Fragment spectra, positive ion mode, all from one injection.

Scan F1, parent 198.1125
55.0549 7 (C4H7+)
70.0656 6 (C4H8N+)
74.0967 32 (C4H12N+)
98.0606 8 (C5H8NO+)
100.0759 7 (C5H10NO+ (C5H6O2 lost))
111.8626 5
152.1083 7
180.1006 8
180.1139 18
198.1114 100 (C10H16NO3+ precursor)
Result: The ion is C10H16NO3+. Eluted at 61 s.

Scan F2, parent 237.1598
55.0548 34 (C4H7+)
83.0492 6 (C5H7O+)
92.9055 4
101.0599 68 (C5H9O2+)
120.0811 32 (C8H10N+)
137.1075 89 (C8H13N2+)
146.1289 4
154.9773 5
161.9387 4
237.1601 100 (C13H21N2O2+ precursor)
Result: The ion is C13H21N2O2+. Eluted at 80 s.

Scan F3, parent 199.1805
74.0967 100 (C4H12N+)
86.0967 8 (C5H12N+)
100.0756 21 (C5H10NO+ (C6H13N lost))
128.9508 9
195.8468 6
199.1805 22 (C11H23N2O+ precursor)
Result: Ion C11H23N2O+, likely [M+H]+ of C11H22N2O; structure open. Eluted at 81 s.
Ranked candidates for C11H22N2O [M+H]+: 3-cyclohexyl-1,1-diethylurea, CCN(CC)C(=O)NC1CCCCC1 43%; other 57%

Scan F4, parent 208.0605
84.9599 21
125.9864 3
143.9969 7
149.0602 9 (C9H9O2+ (CHNO2 lost))
162.0551 100 (C9H8NO2+ (CH2O2 lost))
163.0589 2
208.0605 14 (C10H10NO4+ precursor)
Result: Ion C10H10NO4+, likely [M+H]+ of C10H9NO4; structure open. Eluted at 91 s.

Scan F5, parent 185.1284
55.0548 10 (C4H7+)
83.0857 31 (C6H11+)
84.9599 11
102.9704 2
126.0914 100 (C7H12NO+ (C2H5NO lost))
127.0953 4
140.1068 3
168.1019 6 (C9H14NO2+ (NH3 lost))
185.1286 22 (C9H17N2O2+ precursor)
Result: The ion is C9H17N2O2+. Eluted at 105 s.

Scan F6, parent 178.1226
58.0659 14 (C3H8N+)
88.0220 7
91.0543 18 (C7H7+ (C4H9NO lost))
102.9483 6
113.9634 6
119.0490 47 (C8H7O+ (C3H9N lost))
131.9745 19
155.9752 9
159.9695 7
178.1225 100 (C11H16NO+ precursor)
Result: The ion is C11H16NO+. Eluted at 106 s.
Ranked candidates for C11H16NO [M]+: trimethyl(phenacyl)azanium, C[N+](C)(C)CC(=O)c1ccccc1 23%; (3-formylphenyl)methyl-trimethylazanium, C[N+](C)(C)Cc1cccc(C=O)c1 18%; (2-formylphenyl)methyl-trimethylazanium, C[N+](C)(C)Cc1ccccc1C=O 17%; (4-formylphenyl)methyl-trimethylazanium, C[N+](C)(C)Cc1ccc(C=O)cc1 4%; other 38%

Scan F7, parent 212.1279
58.0205 6
86.0965 14 (C5H12N+)
88.0761 25 (C4H10NO+)
98.1244 5
100.0758 6 (C5H10NO+)
105.0473 6
150.0918 10 (C9H12NO+ (C2H6O2 lost))
166.1229 36 (C10H16NO+ (CH2O2 lost))
212.1283 100 (C11H18NO3+ precursor)
Result: Ion C11H18NO3+, likely [M+H]+ of C11H17NO3; structure open. Eluted at 119 s.

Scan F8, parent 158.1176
55.0548 6 (C4H7+)
69.0703 15 (C5H9+ (C3H7NO2 lost))
70.0655 3 (C4H8N+ (C4H8O2 lost))
95.0856 3 (C7H11+ (CH5NO2 lost))
97.0649 44 (C6H9O+ (C2H7NO lost))
97.1012 12 (C7H13+ (CH3NO2 lost))
117.9593 3
125.0024 2
140.1071 4 (C8H14NO+ (H2O lost))
158.1178 100 (C8H16NO2+ precursor)
Result: The ion is C8H16NO2+. Eluted at 121 s.

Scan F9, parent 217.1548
72.0808 6 (C4H10N+)
86.0965 91 (C5H12N+)
146.1174 100 (C7H16NO2+ (C3H5NO lost))
157.0264 11
157.1339 7 (C8H17N2O+ (C2H4O2 lost))
185.1288 5 (C9H17N2O2+ (CH4O lost))
Result: Ion C10H21N2O3+, likely [M+H]+ of C10H20N2O3; structure open. Likely class: Carboxylic acids and derivatives. Eluted at 123 s.

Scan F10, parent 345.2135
72.0811 60 (C4H10N+)
86.0972 25 (C5H12N+)
127.0868 8 (C6H11N2O+)
132.1028 7 (C6H14NO2+)
141.1025 13 (C7H13N2O+)
169.0979 21 (C8H13N2O2+)
181.8022 6
186.1240 100 (C8H16N3O2+)
214.1192 10 (C9H16N3O3+)
Result: Ion C15H29N4O5+, likely [M+H]+ of C15H28N4O5; structure open. Eluted at 124 s.
Ranked candidates for C15H28N4O5 [M+H]+: Asn-Val-Ile, CCC(C)C(NC(=O)C(NC(=O)C(N)CC(N)=O)C(C)C)C(=O)O 11%; Asn-Val-Leu, CC(C)CC(NC(=O)C(NC(=O)C(N)CC(N)=O)C(C)C)C(=O)O 5%; other 84%

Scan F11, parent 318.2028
60.0449 4
70.0654 3
72.0812 25 (C4H10N+)
86.0966 13 (C5H12N+)
87.0556 11 (C3H7N2O+)
91.9117 4
114.0916 6 (C6H12NO+)
159.1130 100 (C7H15N2O2+)
187.1078 24 (C8H15N2O3+)
312.7887 3
Result: Ion C14H28N3O5+, likely [M+H]+ of C14H27N3O5; structure open. Likely class: Carboxylic acids and derivatives. Eluted at 124 s.
Ranked candidates for C14H27N3O5 [M+H]+: Ser-Val-Leu, CC(C)CC(NC(=O)C(NC(=O)C(N)CO)C(C)C)C(=O)O 15%; Ser-Val-Ile, CCC(C)C(NC(=O)C(NC(=O)C(N)CO)C(C)C)C(=O)O 12%; other 73%

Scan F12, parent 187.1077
55.0546 5 (C4H7+)
60.0449 32 (C2H6NO+)
70.0654 4 (C4H8N+)
72.0811 100 (C4H10N+)
84.9598 5
87.0556 27 (C3H7N2O+)
88.0215 35
114.0914 37 (C6H12NO+ (C2H3NO2 lost))
127.0872 5 (C6H11N2O+ (C2H4O2 lost))
159.1127 75 (C7H15N2O2+ (CO lost))
Result: The ion is C8H15N2O3+. Eluted at 125 s.
Ranked candidates for C8H14N2O3 [M+H]+: 3-(hydroxymethyl)-6-propan-2-ylpiperazine-2,5-dione, CC(C)C1NC(=O)C(CO)NC1=O 38%; other 62%

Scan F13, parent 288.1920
72.0811 35 (C4H10N+)
86.0966 23 (C5H12N+)
90.9768 12
129.1023 100 (C6H13N2O+)
132.1019 11 (C6H14NO2+)
143.1179 7 (C7H15N2O+)
157.0976 22 (C7H13N2O2+)
Result: Ion C13H26N3O4+, likely [M+H]+ of C13H25N3O4; structure open. Likely class: Carboxylic acids and derivatives. Eluted at 128 s.
Ranked candidates for C13H25N3O4 [M+H]+: Gly-Val-Leu, CC(C)CC(NC(=O)C(NC(=O)CN)C(C)C)C(=O)O 32%; Gly-Val-Ile, CCC(C)C(NC(=O)C(NC(=O)CN)C(C)C)C(=O)O 7%; other 61%

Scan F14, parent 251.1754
71.0858 5 (C5H11+)
84.9597 5
86.0604 7 (C4H8NO+)
120.0810 21 (C8H10N+)
135.0918 23 (C8H11N2+)
163.0864 30 (C9H11N2O+ (C5H12O lost))
181.0969 28 (C9H13N2O2+ (C5H10 lost))
228.9126 5
232.9282 20
251.1757 100 (C14H23N2O2+ precursor)
Result: Ion C14H23N2O2+, likely [M+H]+ of C14H22N2O2; structure open. Likely class: Benzene and substituted derivatives. Eluted at 129 s.

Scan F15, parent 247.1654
58.0658 5 (C3H8N+)
70.0655 11 (C4H8N+)
74.0604 56 (C3H8NO+)
86.0967 52 (C5H12N+)
87.0998 4
146.1177 100 (C7H16NO2+)
147.1205 3
187.1443 19 (C9H19N2O2+ (C2H4O2 lost))
224.9267 3
247.1656 6 (C11H23N2O4+ precursor)
Result: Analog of Thr-Ile (CCC(C)C(NC(=O)C(N)C(C)O)C(=O)O); mass difference +14.0157, +CH2. That gives C11H22N2O4 ([M+H]+). Suggests one more CH2 (methylated form or homolog). The formula is firmer than the structure. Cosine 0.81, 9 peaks. Eluted at 132 s.

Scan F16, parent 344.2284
72.0811 30
84.0813 4
86.0967 10
89.0598 100 (C4H9O2+)
129.1023 3
133.0860 61 (C6H13O3+)
177.1123 12 (C8H17O4+)
197.0926 3
214.1189 5
327.2007 18 (C14H31O8+ (NH3 lost))
Result: The ion is C14H34NO8+. Eluted at 134 s.

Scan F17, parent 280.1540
70.0656 23 (C4H8N+)
88.1141 5
101.0599 10 (C5H9O2+)
116.0705 7 (C5H10NO2+)
133.0982 6
180.1020 34 (C10H14NO2+)
236.1292 8 (C13H18NO3+ (C2H4O lost))
243.0532 6
280.1541 100 (C15H22NO4+ precursor)
Result: The ion is C15H22NO4+. Eluted at 135 s.

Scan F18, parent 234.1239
91.9131 2
101.9396 2
171.0919 4 (C11H11N2+ (CH5NO2 lost))
172.0871 2
188.1197 3
198.1025 19 (C12H12N3+ (2 H2O lost))
216.0483 3
216.1135 93 (C12H14N3O+ (H2O lost))
217.1147 3
234.1241 100 (C12H16N3O2+ precursor)
Result: Ion formula probably C12H16N3O2+. Eluted at 137 s.

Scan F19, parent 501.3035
84.0446 18 (C4H6NO+)
86.0966 100 (C5H12N+)
130.0501 25 (C5H8NO3+)
147.0765 93 (C5H11N2O3+)
196.1446 37 (C10H18N3O+)
197.1289 39 (C10H17N2O2+)
214.1553 29 (C10H20N3O2+)
224.1399 26 (C11H18N3O2+)
260.1607 38 (C11H22N3O4+)
355.2351 24 (C17H31N4O4+)
Result: Ion C22H41N6O7+, likely [M+H]+ of C22H40N6O7; structure open. Likely class: Polypeptides. Eluted at 137 s.
Ranked candidates for C22H40N6O7 [M+H]+: CC(C)CC(NC(=O)C(N)CCC(N)=O)C(=O)NC(CC(C)C)C(=O)NC(CCC(N)=O)C(=O)O (in silico) 11%; CCC(C)C(NC(=O)C(N)CCC(N)=O)C(=O)NC(CC(C)C)C(=O)NC(CCC(N)=O)C(=O)O (in silico) 4%; other 85%

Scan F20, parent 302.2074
55.0548 3
70.0654 3
72.0811 100 (C4H10N+)
86.0966 23 (C5H12N+)
132.1021 23 (C6H14NO2+)
143.1180 60 (C7H15N2O+)
157.1340 3
171.1132 42 (C8H15N2O2+)
203.1390 22 (C9H19N2O3+ (C5H9NO lost))
Result: Ion C14H28N3O4+, likely [M+H]+ of C14H27N3O4; structure open. Eluted at 137 s.
Ranked candidates for C14H27N3O4 [M+H]+: Ala-Val-Ile, CCC(C)C(NC(=O)C(NC(=O)C(C)N)C(C)C)C(=O)O 17%; Ala-Val-Leu, CC(C)CC(NC(=O)C(NC(=O)C(C)N)C(C)C)C(=O)O 12%; other 71%

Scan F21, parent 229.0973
70.0654 8 (C4H8N+)
72.0812 9
74.9160 4
86.0966 9
91.9112 4
183.0920 99 (C12H11N2+ (CH2O2 lost))
229.0977 100 (C13H13N2O2+ precursor)
Result: Ion formula probably C13H13N2O2+. Eluted at 137 s.
Ranked candidates for C13H12N2O2 [M+H]+: CC1=NC(C(=O)O)Cc2c1[nH]c1ccccc21 32%; other 68%

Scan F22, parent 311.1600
55.0548 3 (C4H7+)
84.0809 1 (C5H10N+)
101.0599 4 (C5H9O2+)
111.0555 1 (C5H7N2O+)
112.0395 2 (C5H6NO2+)
193.0972 10 (C10H13N2O2+)
211.1079 13 (C10H15N2O3+)
212.1111 1
293.1491 5 (C15H21N2O4+ (H2O lost))
311.1600 100 (C15H23N2O5+ precursor)
Result: Ion formula probably C15H23N2O5+. Eluted at 138 s.
Ranked candidates for C15H22N2O5 [M+H]+: 5-[[3-(4-carboxybutoxy)-2-pyridinyl]amino]pentanoic acid, O=C(O)CCCCNc1ncccc1OCCCCC(=O)O 31%; O=C(O)CCCCN(CCCCC(=O)O)c1ncccc1O (in silico) 3%; other 66%

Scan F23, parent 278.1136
198.1030 6 (C12H12N3+ (CH4O4 lost))
216.1135 100 (C12H14N3O+ (CH2O3 lost))
217.1169 6
242.0928 23 (C13H12N3O2+ (2 H2O lost))
260.1028 16 (C13H14N3O3+ (H2O lost))
278.1147 10 (C13H16N3O4+ precursor)
Result: Ion C13H16N3O4+, likely [M+H]+ of C13H15N3O4; structure open. Eluted at 138 s.

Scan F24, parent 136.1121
76.9332 4
79.0548 3 (C6H7+ (C3H7N lost))
81.0704 12 (C6H9+ (C3H5N lost))
91.0542 24 (C7H7+ (C2H7N lost))
93.0704 10 (C7H9+ (C2H5N lost))
95.0497 3
109.0647 4
111.9684 3
121.0889 5 (C8H11N+•)
136.1122 100 (C9H14N+ precursor)
Result: The ion is C9H14N+. Eluted at 142 s.

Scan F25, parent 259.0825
84.0807 2
170.0710 2 (C10H8N3+ (C2H3NO3 lost))
183.8362 1
188.0821 12 (C10H10N3O+ (C2HNO2 lost))
214.0603 2
216.0776 3 (C11H10N3O2+ (HNCO lost))
232.0719 15 (C11H10N3O3+ (HCN lost))
233.2732 1
247.1478 1
259.0826 100 (C12H11N4O3+ precursor)
Result: Ion C12H11N4O3+, likely [M+H]+ of C12H10N4O3; structure open. Likely class: Pteridines and derivatives. Eluted at 142 s.
Ranked candidates for C12H10N4O3 [M+H]+: 8-methoxy-7-methyl-1H-benzo[g]pteridine-2,4-dione, COc1cc2nc3[nH]c(=O)[nH]c(=O)c3nc2cc1C 9%; 11-hydroxylumichrome, Cc1cc2nc3[nH]c(=O)[nH]c(=O)c3nc2cc1CO 7%; other 84%

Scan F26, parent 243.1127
70.0655 74 (C4H8N+)
73.9796 4
86.0966 11
146.0605 5 (C9H8NO+ (C5H7NO lost))
174.0722 5
215.1183 100 (C13H15N2O+ (CO lost))
216.1218 8
243.1130 51 (C14H15N2O2+ precursor)
Result: Ion C14H15N2O2+, likely [M+H]+ of C14H14N2O2; structure open. Eluted at 144 s.
Ranked candidates: O=C1NC(=Cc2ccccc2)C(=O)N2CCCC12 as [M+H]+ 50%; O=C1NC(C(O)c2ccccc2)C(=O)N2CCCC12 as [M+H-H2O]+ 7%; cyclo(tyrosyl-prolyl), O=C1NC(Cc2ccc(O)cc2)C(=O)N2CCCC12 as [M+H-H2O]+ 6%; Penicillatide B, O=C1NC(O)(Cc2ccccc2)C(=O)N2CCCC12 as [M+H-H2O]+ 4%; cyclo(-L-Phe-D-6-Hyp), O=C1C(Cc2ccccc2)N=C(O)C2(O)CCCN12 as [M+H-H2O]+ 3%; other 30%

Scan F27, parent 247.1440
55.0546 2 (C4H7+)
70.0655 1 (C4H8N+)
83.0495 2 (C5H7O+)
101.0597 2 (C5H9O2+)
114.8589 1
120.0810 4 (C8H10N+)
124.0867 1
130.0652 11 (C9H8N+)
147.0918 13 (C9H11N2+)
247.1444 100 (C14H19N2O2+ precursor)
Result: The ion is C14H19N2O2+. Eluted at 145 s.

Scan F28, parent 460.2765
72.0810 14 (C4H10N+)
84.0447 5 (C4H6NO+)
86.0966 100 (C5H12N+)
129.1022 5 (C6H13N2O+)
130.0503 36 (C5H8NO3+)
147.0766 88 (C5H11N2O3+)
173.1288 76 (C8H17N2O2+)
201.1234 45 (C9H17N2O3+)
243.1337 7 (C11H19N2O4+)
260.1602 49 (C11H22N3O4+)
Result: Ion C20H38N5O7+, likely [M+H]+ of C20H37N5O7; structure open. Eluted at 145 s.

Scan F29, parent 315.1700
55.0548 29 (C4H7+)
70.0657 4 (C4H8N+)
83.0496 16 (C5H7O+)
86.0970 13 (C5H12N+)
101.0597 43 (C5H9O2+)
109.0764 6 (C6H9N2+)
215.1182 72 (C13H15N2O+)
216.1220 4
297.2206 5
315.1697 100 (C18H23N2O3+ precursor)
Result: Ion formula probably C18H23N2O3+. Eluted at 146 s.

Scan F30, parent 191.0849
72.0446 19 (C3H6NO+)
102.0372 14 (C4H8NS+ (C3H7NO2 lost))
103.0213 53 (C4H7OS+ (C3H8N2O lost))
114.0377 15 (C5H8NS+ (C2H7NO2 lost))
114.0550 100 (C5H8NO2+ (C2H7NS lost))
120.0479 59 (C4H10NOS+ (C3H5NO lost))
145.1012 18
146.0603 14
149.0746 49 (C5H13N2OS+ (C2H2O lost))
191.0850 38 (C7H15N2O2S+ precursor)
Result: Ion C7H15N2O2S+, likely [M+H]+ of C7H14N2O2S; structure open. Likely class: Carboxylic acids and derivatives. Eluted at 148 s.
Ranked candidates for C7H14N2O2S [M+H]+: S-[2-(3-aminopropanoylamino)ethyl] ethanethioate, CC(=O)SCCNC(=O)CCN 38%; CC(=O)NCCC(=O)SCCN (in silico) 4%; other 58%

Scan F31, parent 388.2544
87.0443 5 (C4H7O2+)
89.0598 100 (C4H9O2+ (*CCOCCO))
90.0631 2
133.0860 59 (C6H13O3+ (*CCOCCOCCO))
177.1123 16 (C8H17O4+ (*CCOCCOCCOCCO))
221.1392 2
283.1743 3
327.2017 2
371.2281 17 (C16H35O9+ (NH3 lost))
Result: [M+NH4]+ of C16H34O9: Octaethylene glycol, OCCOCCOCCOCCOCCOCCOCCOCCO. Likely class: Organooxygen compounds. Eluted at 149 s.
Ranked candidates for C16H34O9 [M+NH4]+: Octaethylene glycol, OCCOCCOCCOCCOCCOCCOCCOCCO 90%; other 10%

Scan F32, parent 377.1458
57.0339 8 (C3H5O+)
69.0338 16 (C4H5O+)
70.0654 3
99.0441 9 (C5H7O2+)
172.0869 6 (C10H10N3+)
213.1643 4
216.0767 3 (C11H10N3O2+)
243.0877 100 (C12H11N4O2+ (*n1c2nc(=O)nc(O)c-2nc2cc(C)c(C)cc21))
244.0908 4
377.1465 94 (C17H21N4O6+ precursor)
Result: Neutral formula C17H20N4O6 ([M+H]+); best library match Riboflavin, SMILES Cc1cc2nc3c(O)nc(=O)nc-3n(CC(O)C(O)C(O)CO)c2cc1C. Belongs to Organoheterocyclic compounds / Pteridines and derivatives. Eluted at 150 s.

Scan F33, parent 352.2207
72.0813 4 (C4H10N+)
86.0966 7 (C5H12N+)
136.0757 7 (C8H10NO+)
140.0683 6 (C5H11NNaO2+)
154.0839 13 (C6H13NNaO2+)
170.0816 12 (C8H12NO3+)
182.0812 6 (C9H12NO3+)
183.0842 4
239.1367 45 (C10H20N2NaO3+)
352.2208 100 (C16H31N3NaO4+ precursor)
Result: Ion C16H31N3NaO4+, likely [M+Na]+ of C16H31N3O4; structure open. Eluted at 153 s.
Ranked candidates for C16H31N3O4 [M+Na]+: Val-Val-Leu, CC(C)CC(NC(=O)C(NC(=O)C(N)C(C)C)C(C)C)C(=O)O 5%; Val-Val-Ile, CCC(C)C(NC(=O)C(NC(=O)C(N)C(C)C)C(C)C)C(=O)O 5%; other 90%

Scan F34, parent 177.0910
91.0544 10 (C7H7+ (C4H6O2 lost))
93.0699 18 (C7H9+ (C4H4O2 lost))
95.0494 10 (C6H7O+ (C5H6O lost))
117.0702 32 (C9H9+ (C2H4O2 lost))
119.0493 12 (C8H7O+ (C3H6O lost))
131.0856 43 (C10H11+ (CH2O2 lost))
132.0808 11
149.0963 66 (C10H13O+ (CO lost))
159.0808 38 (C11H11O+ (H2O lost))
177.0910 100 (C11H13O2+ precursor)
Result: Ion C11H13O2+, likely [M+H]+ of C11H12O2; structure open. Eluted at 157 s.
Ranked candidates for C11H12O2 [M+H]+: tetracyclo[6.3.0.02,6.05,9]undecane-3,11-dione, O=C1CC2C3CC(=O)C4C3CC2C14 6%; 2,3a,5,6,7,7a-hexahydro-1H-cyclopenta[a]pentalene-3,4-dione, O=C1CCC2=C1C1C(=O)CCC1C2 4%; other 90%

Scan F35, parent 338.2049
86.0965 4 (C5H12N+)
120.0807 3 (C8H10N+)
154.0842 19 (C6H13NNaO2+)
164.0690 5 (C7H11NNaO2+)
216.9081 3
225.1215 55 (C9H18N2NaO3+)
266.9637 3
304.2709 3
310.9843 3
338.2048 100 (C15H29N3NaO4+ precursor)
Result: Ion C15H29N3NaO4+, likely [M+Na]+ of C15H29N3O4; structure open. Eluted at 159 s.

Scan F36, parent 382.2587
91.0543 8 (C7H7+)
94.0652 5 (C6H8N+)
105.0701 4 (C8H9+)
121.0650 4 (C8H9O+)
230.1751 7 (C12H24NO3+)
244.1910 8 (C13H26NO3+)
328.2277 5 (C21H30NO2+ (3 H2O lost))
346.2377 7 (C21H32NO3+ (2 H2O lost))
364.2487 14 (C21H34NO4+ (H2O lost))
382.2591 100 (C21H36NO5+ precursor)
Result: Ion C21H36NO5+, likely [M+H]+ of C21H35NO5; structure open. Eluted at 160 s.

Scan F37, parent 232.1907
55.0548 13 (C4H7+)
72.0811 31 (C4H10N+)
84.0810 20 (C5H10N+)
101.0598 18 (C5H9O2+)
112.0757 47 (C6H10NO+)
114.1277 15 (C7H16N+)
130.0864 13 (C6H12NO2+)
196.1693 19 (C12H22NO+ (2 H2O lost))
214.1803 37 (C12H24NO2+ (H2O lost))
232.1909 100 (C12H26NO3+ precursor)
Result: Ion C12H26NO3+, likely [M+H]+ of C12H25NO3; structure open. Eluted at 161 s.

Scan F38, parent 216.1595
55.0547 4 (C4H7+)
70.0655 5 (C4H8N+)
82.0654 6 (C5H8N+)
83.0857 24 (C6H11+)
95.0856 13 (C7H11+)
126.0912 37 (C7H12NO+ (C4H10O2 lost))
137.1326 4 (C10H17+ (CH5NO3 lost))
152.1439 15 (C10H18N+ (CH2O2 + H2O lost))
180.1385 66 (C11H18NO+ (2 H2O lost))
216.1599 100 (C11H22NO3+ precursor)
Result: The ion is C11H22NO3+. Eluted at 161 s.

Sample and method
Sample origin: Rattus norvegicus
Acquired on: Q Exactive
Preparation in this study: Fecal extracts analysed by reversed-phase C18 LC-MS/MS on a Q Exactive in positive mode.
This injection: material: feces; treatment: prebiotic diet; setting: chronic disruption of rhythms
Project: ONR Primary - Rat - fecal
